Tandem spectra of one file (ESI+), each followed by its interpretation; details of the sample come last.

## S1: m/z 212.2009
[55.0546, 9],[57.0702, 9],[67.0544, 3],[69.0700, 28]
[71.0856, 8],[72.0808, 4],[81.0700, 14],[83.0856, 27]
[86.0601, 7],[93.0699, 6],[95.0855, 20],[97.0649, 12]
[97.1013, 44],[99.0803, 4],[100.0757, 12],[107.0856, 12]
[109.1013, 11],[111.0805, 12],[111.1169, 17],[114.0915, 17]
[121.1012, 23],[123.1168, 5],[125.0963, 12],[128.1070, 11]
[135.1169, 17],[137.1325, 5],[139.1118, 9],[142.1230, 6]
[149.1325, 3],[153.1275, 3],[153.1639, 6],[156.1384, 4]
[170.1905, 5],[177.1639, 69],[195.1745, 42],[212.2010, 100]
Composition C13H26NO+; not identified further. RT 20.0 min.
Peak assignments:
212.2010: C13H26NO+ precursor
195.1745: C13H23O+ (loss of NH3)
177.1639: C13H21+ (loss of H2O + NH3)
170.1905: C11H24N+ (loss of C2H2O)
156.1384: C9H18NO+ (loss of C4H8)
153.1639: C11H21+ (loss of C2H5NO)
153.1275: C10H17O+ (loss of C3H9N)
149.1325: C11H17+ (loss of C2H9NO)
142.1230: C8H16NO+ (loss of C5H10)
139.1118: C9H15O+ (loss of C4H11N)
137.1325: C10H17+ (loss of C3H9NO)
135.1169: C10H15+ (loss of C3H11NO)
128.1070: C7H14NO+ (loss of C6H12)
125.0963: C8H13O+ (loss of C5H13N)
123.1168: C9H15+ (loss of C4H11NO)
114.0915: C6H12NO+ (loss of C7H14)
111.1169: C8H15+
111.0805: C7H11O+
109.1013: C8H13+
107.0856: C8H11+
100.0757: C5H10NO+
99.0803: C6H11O+
97.1013: C7H13+
97.0649: C6H9O+
95.0855: C7H11+
93.0699: C7H9+
86.0601: C4H8NO+
83.0856: C6H11+
81.0700: C6H9+
72.0808: C4H10N+
71.0856: C5H11+
69.0700: C5H9+
67.0544: C5H7+
57.0702: C4H9+
55.0546: C4H7+

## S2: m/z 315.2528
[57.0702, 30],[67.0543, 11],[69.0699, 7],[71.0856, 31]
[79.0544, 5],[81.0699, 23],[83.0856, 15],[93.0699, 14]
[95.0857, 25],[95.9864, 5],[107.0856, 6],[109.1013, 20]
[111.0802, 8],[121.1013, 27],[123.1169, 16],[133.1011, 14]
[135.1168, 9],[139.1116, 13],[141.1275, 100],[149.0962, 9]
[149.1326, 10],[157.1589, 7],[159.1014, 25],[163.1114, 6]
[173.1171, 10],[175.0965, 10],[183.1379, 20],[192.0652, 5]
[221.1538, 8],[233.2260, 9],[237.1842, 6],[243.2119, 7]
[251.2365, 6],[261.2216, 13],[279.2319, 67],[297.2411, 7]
C18H35O4+; most likely C18H34O4 as [M+H]+. No structure assigned. RT 20.3 min.
Peak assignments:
279.2319: C18H31O2+ (loss of 2 H2O)
261.2216: C18H29O+ (loss of 3 H2O)
251.2365: C17H31O+ (loss of CH2O2 + H2O)
237.1842: C15H25O2+ (loss of C3H10O2)
233.2260: C17H29+ (loss of CH6O4)
183.1379: C11H19O2+
175.0965: C8H15O4+
173.1171: C9H17O3+
163.1114: C11H15O+
159.1014: C8H15O3+
157.1589: C10H21O+
149.1326: C11H17+
149.0962: C10H13O+
141.1275: C9H17O+
139.1116: C9H15O+
135.1168: C10H15+
133.1011: C10H13+
123.1169: C9H15+
111.0802: C7H11O+
109.1013: C8H13+
107.0856: C8H11+
95.0857: C7H11+
93.0699: C7H9+
83.0856: C6H11+
81.0699: C6H9+
79.0544: C6H7+
71.0856: C5H11+
69.0699: C5H9+
67.0543: C5H7+
57.0702: C4H9+

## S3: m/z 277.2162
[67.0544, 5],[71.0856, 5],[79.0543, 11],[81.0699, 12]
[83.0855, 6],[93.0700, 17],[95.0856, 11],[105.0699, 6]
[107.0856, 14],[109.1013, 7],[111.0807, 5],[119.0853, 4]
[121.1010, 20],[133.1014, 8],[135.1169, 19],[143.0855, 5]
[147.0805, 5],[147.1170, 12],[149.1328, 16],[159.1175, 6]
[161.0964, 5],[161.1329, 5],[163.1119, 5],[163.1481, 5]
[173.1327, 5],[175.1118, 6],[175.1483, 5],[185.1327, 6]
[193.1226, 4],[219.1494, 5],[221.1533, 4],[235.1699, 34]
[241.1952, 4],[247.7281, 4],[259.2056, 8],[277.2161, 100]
Composition C18H29O2+; not identified further. RT 20.0 min.
Peak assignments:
277.2161: C18H29O2+ precursor
259.2056: C18H27O+ (loss of H2O)
241.1952: C18H25+ (loss of 2 H2O)
235.1699: C15H23O2+ (loss of C3H6)
221.1533: C14H21O2+ (loss of C4H8)
193.1226: C12H17O2+ (loss of C6H12)
175.1483: C13H19+
175.1118: C12H15O+
173.1327: C13H17+
163.1481: C12H19+
163.1119: C11H15O+
161.1329: C12H17+
161.0964: C11H13O+
159.1175: C12H15+
149.1328: C11H17+
147.1170: C11H15+
147.0805: C10H11O+
143.0855: C11H11+
135.1169: C10H15+
133.1014: C10H13+
119.0853: C9H11+
111.0807: C7H11O+
109.1013: C8H13+
107.0856: C8H11+
105.0699: C8H9+
95.0856: C7H11+
93.0700: C7H9+
83.0855: C6H11+
81.0699: C6H9+
79.0543: C6H7+
71.0856: C5H11+
67.0544: C5H7+

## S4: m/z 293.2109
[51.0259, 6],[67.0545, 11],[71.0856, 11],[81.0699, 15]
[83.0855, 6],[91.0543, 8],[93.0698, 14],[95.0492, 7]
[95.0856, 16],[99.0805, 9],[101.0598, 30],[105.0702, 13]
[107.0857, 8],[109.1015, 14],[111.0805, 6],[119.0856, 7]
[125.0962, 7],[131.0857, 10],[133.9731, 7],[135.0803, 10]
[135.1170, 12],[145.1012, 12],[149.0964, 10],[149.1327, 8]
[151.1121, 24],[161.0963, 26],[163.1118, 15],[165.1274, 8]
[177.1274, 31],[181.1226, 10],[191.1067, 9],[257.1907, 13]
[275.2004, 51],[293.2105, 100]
Composition C18H29O3+; not identified further. RT 20.5 min.
Peak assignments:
293.2105: C18H29O3+ precursor
275.2004: C18H27O2+ (loss of H2O)
257.1907: C18H25O+ (loss of 2 H2O)
191.1067: C12H15O2+
181.1226: C11H17O2+
177.1274: C12H17O+
165.1274: C11H17O+
163.1118: C11H15O+
161.0963: C11H13O+
151.1121: C10H15O+
149.1327: C11H17+
149.0964: C10H13O+
145.1012: C11H13+
135.1170: C10H15+
135.0803: C9H11O+
131.0857: C10H11+
125.0962: C8H13O+
119.0856: C9H11+
111.0805: C7H11O+
109.1015: C8H13+
107.0857: C8H11+
105.0702: C8H9+
101.0598: C5H9O2+
99.0805: C6H11O+
95.0856: C7H11+
95.0492: C6H7O+
93.0698: C7H9+
91.0543: C7H7+
83.0855: C6H11+
81.0699: C6H9+
71.0856: C5H11+
67.0545: C5H7+

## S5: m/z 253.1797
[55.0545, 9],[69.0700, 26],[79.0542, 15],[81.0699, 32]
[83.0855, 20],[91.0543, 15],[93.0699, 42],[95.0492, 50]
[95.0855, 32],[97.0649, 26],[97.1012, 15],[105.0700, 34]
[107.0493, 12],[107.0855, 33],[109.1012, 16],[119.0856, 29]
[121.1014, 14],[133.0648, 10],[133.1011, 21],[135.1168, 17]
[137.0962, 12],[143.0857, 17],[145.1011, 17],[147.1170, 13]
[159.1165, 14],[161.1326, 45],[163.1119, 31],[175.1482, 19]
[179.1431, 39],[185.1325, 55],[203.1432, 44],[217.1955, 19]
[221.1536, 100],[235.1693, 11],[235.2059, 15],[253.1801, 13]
C15H25O3+; most likely C15H24O3 as [M+H]+. No structure assigned. RT 20.2 min.
Peak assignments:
253.1801: C15H25O3+ precursor
235.1693: C15H23O2+ (loss of H2O)
221.1536: C14H21O2+ (loss of CH4O)
203.1432: C14H19O+ (loss of CH6O2)
185.1325: C14H17+ (loss of CH8O3)
179.1431: C12H19O+ (loss of C3H6O2)
175.1482: C13H19+ (loss of C2H6O3)
163.1119: C11H15O+ (loss of C4H10O2)
161.1326: C12H17+ (loss of C3H8O3)
159.1165: C12H15+ (loss of C3H10O3)
147.1170: C11H15+
137.0962: C9H13O+
135.1168: C10H15+
133.1011: C10H13+
133.0648: C9H9O+
119.0856: C9H11+
109.1012: C8H13+
107.0855: C8H11+
107.0493: C7H7O+
105.0700: C8H9+
97.1012: C7H13+
97.0649: C6H9O+
95.0855: C7H11+
95.0492: C6H7O+
93.0699: C7H9+
91.0543: C7H7+
83.0855: C6H11+
81.0699: C6H9+
79.0542: C6H7+
69.0700: C5H9+
55.0545: C4H7+

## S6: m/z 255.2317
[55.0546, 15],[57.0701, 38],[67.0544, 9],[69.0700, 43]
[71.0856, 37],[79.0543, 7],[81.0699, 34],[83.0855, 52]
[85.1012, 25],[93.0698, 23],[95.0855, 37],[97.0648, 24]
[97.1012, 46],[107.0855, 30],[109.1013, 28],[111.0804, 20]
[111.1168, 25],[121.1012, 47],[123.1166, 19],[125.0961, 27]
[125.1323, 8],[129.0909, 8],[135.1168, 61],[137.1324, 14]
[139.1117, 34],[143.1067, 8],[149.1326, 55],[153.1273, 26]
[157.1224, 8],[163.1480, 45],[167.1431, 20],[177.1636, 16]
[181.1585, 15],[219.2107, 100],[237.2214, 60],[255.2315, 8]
Composition C16H31O2+; not identified further. RT 20.3 min.
Peak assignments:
255.2315: C16H31O2+ precursor
237.2214: C16H29O+ (loss of H2O)
219.2107: C16H27+ (loss of 2 H2O)
181.1585: C12H21O+ (loss of C4H10O)
177.1636: C13H21+ (loss of C3H10O2)
167.1431: C11H19O+ (loss of C5H12O)
157.1224: C9H17O2+ (loss of C7H14)
153.1273: C10H17O+
143.1067: C8H15O2+
139.1117: C9H15O+
137.1324: C10H17+
135.1168: C10H15+
129.0909: C7H13O2+
125.1323: C9H17+
125.0961: C8H13O+
123.1166: C9H15+
111.1168: C8H15+
111.0804: C7H11O+
109.1013: C8H13+
107.0855: C8H11+
97.1012: C7H13+
97.0648: C6H9O+
95.0855: C7H11+
93.0698: C7H9+
85.1012: C6H13+
83.0855: C6H11+
81.0699: C6H9+
79.0543: C6H7+
71.0856: C5H11+
69.0700: C5H9+
67.0544: C5H7+
57.0701: C4H9+
55.0546: C4H7+

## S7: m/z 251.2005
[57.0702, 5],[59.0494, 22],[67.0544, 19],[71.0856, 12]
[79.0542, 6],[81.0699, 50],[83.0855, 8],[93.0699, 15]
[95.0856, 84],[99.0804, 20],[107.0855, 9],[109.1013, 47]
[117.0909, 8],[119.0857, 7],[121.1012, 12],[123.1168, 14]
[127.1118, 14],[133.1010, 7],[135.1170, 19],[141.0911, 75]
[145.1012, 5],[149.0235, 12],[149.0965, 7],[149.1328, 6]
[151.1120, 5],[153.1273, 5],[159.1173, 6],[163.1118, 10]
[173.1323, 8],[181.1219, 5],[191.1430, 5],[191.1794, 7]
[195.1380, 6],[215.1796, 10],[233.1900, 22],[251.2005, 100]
Composition C16H27O2+; not identified further. RT 20.4 min.
Peak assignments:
251.2005: C16H27O2+ precursor
233.1900: C16H25O+ (loss of H2O)
215.1796: C16H23+ (loss of 2 H2O)
195.1380: C12H19O2+ (loss of C4H8)
191.1794: C14H23+ (loss of C2H4O2)
191.1430: C13H19O+ (loss of C3H8O)
181.1219: C11H17O2+ (loss of C5H10)
173.1323: C13H17+ (loss of C3H10O2)
163.1118: C11H15O+ (loss of C5H12O)
153.1273: C10H17O+ (loss of C6H10O)
151.1120: C10H15O+
149.1328: C11H17+
149.0965: C10H13O+
141.0911: C8H13O2+
135.1170: C10H15+
133.1010: C10H13+
127.1118: C8H15O+
123.1168: C9H15+
119.0857: C9H11+
117.0909: C6H13O2+
109.1013: C8H13+
107.0855: C8H11+
99.0804: C6H11O+
95.0856: C7H11+
93.0699: C7H9+
83.0855: C6H11+
81.0699: C6H9+
79.0542: C6H7+
71.0856: C5H11+
67.0544: C5H7+
59.0494: C3H7O+
57.0702: C4H9+

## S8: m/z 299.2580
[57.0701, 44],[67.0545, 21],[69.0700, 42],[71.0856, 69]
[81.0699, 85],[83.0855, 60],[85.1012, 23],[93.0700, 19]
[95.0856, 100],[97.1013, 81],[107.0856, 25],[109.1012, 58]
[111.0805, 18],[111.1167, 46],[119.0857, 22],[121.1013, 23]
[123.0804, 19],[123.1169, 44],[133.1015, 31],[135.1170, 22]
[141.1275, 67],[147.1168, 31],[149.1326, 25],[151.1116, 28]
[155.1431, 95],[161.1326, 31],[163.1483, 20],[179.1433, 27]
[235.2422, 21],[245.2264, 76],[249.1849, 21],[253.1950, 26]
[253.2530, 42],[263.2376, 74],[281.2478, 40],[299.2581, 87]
Composition C18H35O3+; not identified further. RT 20.1 min.
Peak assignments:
299.2581: C18H35O3+ precursor
281.2478: C18H33O2+ (loss of H2O)
263.2376: C18H31O+ (loss of 2 H2O)
253.2530: C17H33O+ (loss of CH2O2)
245.2264: C18H29+ (loss of 3 H2O)
235.2422: C17H31+ (loss of CH2O2 + H2O)
163.1483: C12H19+
161.1326: C12H17+
155.1431: C10H19O+
151.1116: C10H15O+
149.1326: C11H17+
147.1168: C11H15+
141.1275: C9H17O+
135.1170: C10H15+
133.1015: C10H13+
123.1169: C9H15+
123.0804: C8H11O+
119.0857: C9H11+
111.1167: C8H15+
111.0805: C7H11O+
109.1012: C8H13+
107.0856: C8H11+
97.1013: C7H13+
95.0856: C7H11+
93.0700: C7H9+
85.1012: C6H13+
83.0855: C6H11+
81.0699: C6H9+
71.0856: C5H11+
69.0700: C5H9+
67.0545: C5H7+
57.0701: C4H9+

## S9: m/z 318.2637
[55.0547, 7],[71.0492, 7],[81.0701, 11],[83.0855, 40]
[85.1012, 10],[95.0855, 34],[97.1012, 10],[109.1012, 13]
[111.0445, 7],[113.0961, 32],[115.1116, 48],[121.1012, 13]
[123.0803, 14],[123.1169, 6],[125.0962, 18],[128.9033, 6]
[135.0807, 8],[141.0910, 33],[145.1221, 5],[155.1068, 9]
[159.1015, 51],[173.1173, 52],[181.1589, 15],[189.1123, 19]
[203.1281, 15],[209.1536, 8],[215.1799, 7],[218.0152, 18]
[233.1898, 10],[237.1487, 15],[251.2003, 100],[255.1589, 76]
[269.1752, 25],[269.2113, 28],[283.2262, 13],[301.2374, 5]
C17H36NO4+; most likely C17H32O4 as [M+NH4]+. No structure assigned. RT 20.2 min.
Possible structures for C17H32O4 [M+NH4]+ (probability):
16-methoxy-16-oxohexadecanoic acid, COC(=O)CCCCCCCCCCCCCCC(=O)O, p=0.18
something else, p=0.82
Peak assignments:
301.2374: C17H33O4+ (loss of NH3)
283.2262: C17H31O3+ (loss of H2O + NH3)
269.2113: C16H29O3+ (loss of CH7NO)
251.2003: C16H27O2+ (loss of CH9NO2)
233.1898: C16H25O+ (loss of CH11NO3)
215.1799: C16H23+
203.1281: C10H19O4+
189.1123: C9H17O4+
173.1173: C9H17O3+
159.1015: C8H15O3+
155.1068: C9H15O2+
145.1221: C8H17O2+
141.0910: C8H13O2+
135.0807: C9H11O+
125.0962: C8H13O+
123.1169: C9H15+
123.0803: C8H11O+
115.1116: C7H15O+
113.0961: C7H13O+
111.0445: C6H7O2+
109.1012: C8H13+
97.1012: C7H13+
95.0855: C7H11+
85.1012: C6H13+
83.0855: C6H11+
81.0701: C6H9+
71.0492: C4H7O+
55.0547: C4H7+

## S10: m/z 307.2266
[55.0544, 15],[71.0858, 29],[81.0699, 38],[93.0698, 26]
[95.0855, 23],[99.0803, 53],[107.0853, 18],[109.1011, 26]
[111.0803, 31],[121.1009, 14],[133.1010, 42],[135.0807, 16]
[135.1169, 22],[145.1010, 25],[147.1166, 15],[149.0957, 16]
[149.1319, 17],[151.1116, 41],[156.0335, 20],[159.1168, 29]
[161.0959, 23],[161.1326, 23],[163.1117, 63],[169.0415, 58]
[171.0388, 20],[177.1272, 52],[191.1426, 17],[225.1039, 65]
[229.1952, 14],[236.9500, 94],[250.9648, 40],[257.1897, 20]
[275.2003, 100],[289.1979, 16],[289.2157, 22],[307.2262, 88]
Composition C19H31O3+; not identified further. RT 20.5 min.
Peak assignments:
307.2262: C19H31O3+ precursor
289.2157: C19H29O2+ (loss of H2O)
275.2003: C18H27O2+ (loss of CH4O)
257.1897: C18H25O+ (loss of CH6O2)
229.1952: C17H25+ (loss of C2H6O3)
191.1426: C13H19O+
177.1272: C12H17O+
163.1117: C11H15O+
161.1326: C12H17+
161.0959: C11H13O+
159.1168: C12H15+
151.1116: C10H15O+
149.1319: C11H17+
149.0957: C10H13O+
147.1166: C11H15+
145.1010: C11H13+
135.1169: C10H15+
135.0807: C9H11O+
133.1010: C10H13+
111.0803: C7H11O+
109.1011: C8H13+
107.0853: C8H11+
99.0803: C6H11O+
95.0855: C7H11+
93.0698: C7H9+
81.0699: C6H9+
71.0858: C5H11+
55.0544: C4H7+

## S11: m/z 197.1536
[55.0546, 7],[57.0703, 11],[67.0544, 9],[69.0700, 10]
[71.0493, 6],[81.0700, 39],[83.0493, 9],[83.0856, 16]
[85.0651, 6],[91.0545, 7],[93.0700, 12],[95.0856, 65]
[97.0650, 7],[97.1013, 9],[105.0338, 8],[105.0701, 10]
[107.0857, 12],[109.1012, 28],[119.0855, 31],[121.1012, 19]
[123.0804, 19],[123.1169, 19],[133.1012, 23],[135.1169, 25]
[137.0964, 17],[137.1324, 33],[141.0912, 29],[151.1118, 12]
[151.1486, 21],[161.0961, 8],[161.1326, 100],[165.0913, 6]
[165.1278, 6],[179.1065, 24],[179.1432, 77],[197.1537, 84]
Composition C12H21O2+; not identified further. RT 20.0 min.
Peak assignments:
197.1537: C12H21O2+ precursor
179.1432: C12H19O+ (loss of H2O)
165.1278: C11H17O+ (loss of CH4O)
161.1326: C12H17+ (loss of 2 H2O)
151.1486: C11H19+ (loss of CH2O2)
151.1118: C10H15O+ (loss of C2H6O)
141.0912: C8H13O2+ (loss of C4H8)
137.1324: C10H17+ (loss of C2H4O2)
137.0964: C9H13O+ (loss of C3H8O)
135.1169: C10H15+ (loss of C2H6O2)
133.1012: C10H13+ (loss of C2H8O2)
123.1169: C9H15+ (loss of C3H6O2)
123.0804: C8H11O+ (loss of C4H10O)
119.0855: C9H11+ (loss of C3H10O2)
109.1012: C8H13+ (loss of C4H8O2)
107.0857: C8H11+ (loss of C4H10O2)
105.0701: C8H9+ (loss of C4H12O2)
97.1013: C7H13+
97.0650: C6H9O+
95.0856: C7H11+
93.0700: C7H9+
91.0545: C7H7+
85.0651: C5H9O+
83.0856: C6H11+
83.0493: C5H7O+
81.0700: C6H9+
71.0493: C4H7O+
69.0700: C5H9+
67.0544: C5H7+
57.0703: C4H9+
55.0546: C4H7+

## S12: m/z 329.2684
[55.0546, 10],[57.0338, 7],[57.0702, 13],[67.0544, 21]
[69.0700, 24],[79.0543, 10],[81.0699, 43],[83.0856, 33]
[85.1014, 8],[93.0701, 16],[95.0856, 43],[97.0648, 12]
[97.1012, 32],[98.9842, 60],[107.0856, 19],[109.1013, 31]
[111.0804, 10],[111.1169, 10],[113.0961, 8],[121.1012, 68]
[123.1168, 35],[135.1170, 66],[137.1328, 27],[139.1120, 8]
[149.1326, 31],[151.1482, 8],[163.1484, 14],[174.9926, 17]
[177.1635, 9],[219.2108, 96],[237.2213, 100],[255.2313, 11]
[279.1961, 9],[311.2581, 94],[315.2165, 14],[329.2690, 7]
C19H37O4+; most likely C19H36O4 as [M+H]+. No structure assigned. Class: Glycerolipids. RT 20.4 min.
Peak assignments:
329.2690: C19H37O4+ precursor
311.2581: C19H35O3+ (loss of H2O)
255.2313: C16H31O2+ (loss of C3H6O2)
237.2213: C16H29O+ (loss of C3H8O3)
219.2108: C16H27+
177.1635: C13H21+
163.1484: C12H19+
151.1482: C11H19+
149.1326: C11H17+
139.1120: C9H15O+
137.1328: C10H17+
135.1170: C10H15+
123.1168: C9H15+
113.0961: C7H13O+
111.1169: C8H15+
111.0804: C7H11O+
109.1013: C8H13+
107.0856: C8H11+
97.1012: C7H13+
97.0648: C6H9O+
95.0856: C7H11+
93.0701: C7H9+
85.1014: C6H13+
83.0856: C6H11+
81.0699: C6H9+
79.0543: C6H7+
69.0700: C5H9+
67.0544: C5H7+
57.0702: C4H9+
57.0338: C3H5O+
55.0546: C4H7+

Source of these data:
Source given for the study: environmental samples
Extract: PPL solid-phase extraction
Method: laboratory 24
Material: algae extract
Project: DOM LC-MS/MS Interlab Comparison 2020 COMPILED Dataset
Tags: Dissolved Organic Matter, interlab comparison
